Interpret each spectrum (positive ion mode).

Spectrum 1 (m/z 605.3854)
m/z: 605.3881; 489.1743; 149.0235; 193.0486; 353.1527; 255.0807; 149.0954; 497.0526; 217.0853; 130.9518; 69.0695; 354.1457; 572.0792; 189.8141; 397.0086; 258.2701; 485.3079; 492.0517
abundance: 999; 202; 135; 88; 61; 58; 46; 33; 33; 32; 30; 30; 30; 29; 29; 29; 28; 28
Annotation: Not annotated. RT = 17.2 min

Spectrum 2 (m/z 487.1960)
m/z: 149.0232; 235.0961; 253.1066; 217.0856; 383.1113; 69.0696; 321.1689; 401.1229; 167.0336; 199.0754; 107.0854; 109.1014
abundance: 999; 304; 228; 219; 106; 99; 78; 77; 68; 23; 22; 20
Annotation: Composition C26H31O9+; not identified further. Confidence 0.94. RT = 17.4 min.
Annotated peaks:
401.1229 = C21H21O8+ (C5H10O lost)
383.1113 = C21H19O7+
321.1689 = C18H25O5+
253.1066 = C13H17O5+
235.0961 = C13H15O4+
217.0856 = C13H13O3+
167.0336 = C8H7O4+
149.0232 = C8H5O3+
69.0696 = C5H9+

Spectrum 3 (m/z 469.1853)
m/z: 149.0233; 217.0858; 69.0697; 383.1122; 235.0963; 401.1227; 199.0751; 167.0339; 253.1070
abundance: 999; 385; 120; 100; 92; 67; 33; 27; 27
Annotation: Tentative composition C26H29O8+. Confidence 0.58. RT = 17.4 min.
Annotated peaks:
401.1227 = C21H21O8+ (C5H8 lost)
383.1122 = C21H19O7+ (C5H10O lost)
235.0963 = C13H15O4+
217.0858 = C13H13O3+
149.0233 = C8H5O3+
69.0697 = C5H9+

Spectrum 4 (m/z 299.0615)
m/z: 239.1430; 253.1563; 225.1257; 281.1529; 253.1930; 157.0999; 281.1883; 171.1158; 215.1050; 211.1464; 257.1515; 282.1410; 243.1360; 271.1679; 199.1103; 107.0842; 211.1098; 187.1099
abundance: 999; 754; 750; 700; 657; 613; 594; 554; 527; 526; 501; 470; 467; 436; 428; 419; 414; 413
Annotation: No annotation. RT = 17.4 min

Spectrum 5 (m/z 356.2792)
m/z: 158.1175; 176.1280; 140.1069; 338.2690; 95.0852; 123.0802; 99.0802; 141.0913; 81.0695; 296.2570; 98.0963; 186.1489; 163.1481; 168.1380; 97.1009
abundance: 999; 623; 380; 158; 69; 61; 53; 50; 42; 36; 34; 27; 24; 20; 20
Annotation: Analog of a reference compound (CC(C)CC1NC(=O)CCCCCCCC(C)OC(=O)CC1O); mass difference +28.0313, +C2H4. So [M+H]+ of C20H37NO4. The formula is firmer than the structure. RT = 17.5 min.
Annotated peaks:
338.2690 = C20H36NO3+ (H2O lost)
186.1489 = C10H20NO2+
176.1280 = C8H18NO3+
168.1380 = C10H18NO+
163.1481 = C12H19+
158.1175 = C8H16NO2+
140.1069 = C8H14NO+
123.0802 = C8H11O+

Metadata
Source given for the study: environmental samples
MS platform: Q Exactive
Study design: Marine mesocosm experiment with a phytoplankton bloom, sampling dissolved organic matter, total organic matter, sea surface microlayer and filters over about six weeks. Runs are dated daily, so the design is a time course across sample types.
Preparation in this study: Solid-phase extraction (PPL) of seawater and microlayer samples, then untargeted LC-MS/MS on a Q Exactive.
Extract: solid-phase extraction (PPL)
Setting: seaspray mesocosm
Material: dissolved organic matter
Title: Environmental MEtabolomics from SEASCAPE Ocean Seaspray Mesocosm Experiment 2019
